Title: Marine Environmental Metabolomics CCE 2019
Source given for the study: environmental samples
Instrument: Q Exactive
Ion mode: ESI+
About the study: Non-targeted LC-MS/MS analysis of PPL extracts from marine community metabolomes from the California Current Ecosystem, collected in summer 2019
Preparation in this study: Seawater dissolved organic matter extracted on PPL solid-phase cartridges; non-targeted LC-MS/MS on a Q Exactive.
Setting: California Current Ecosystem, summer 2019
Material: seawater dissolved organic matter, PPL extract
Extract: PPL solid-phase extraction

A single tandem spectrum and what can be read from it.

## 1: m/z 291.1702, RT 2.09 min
291.172	100	C16H23N2O3+ (precursor)
273.160	67	C16H21N2O2+ loss of H2O
273.124	15
110.061	8	C6H8NO+ loss of C10H15NO2
245.129	6	C14H17N2O2+ loss of C2H6O
241.120	5
273.087	5
247.144	5	C14H19N2O2+ loss of C2H4O
209.136	5
128.071	4	C6H10NO2+ loss of C10H13NO
274.143	4
202.123	4	C13H16NO+ loss of C3H7NO2
259.107	3
259.130	3
136.076	3	C8H10NO+ loss of C8H13NO2
199.108	3	C9H15N2O3+ loss of C7H8
149.060	3	C9H9O2+ loss of C7H14N2O
152.070	3
255.149	3
205.097	3
157.102	3
245.092	3

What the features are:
1 (291.1702): Ion formula C16H23N2O3+; adduct and structure open.
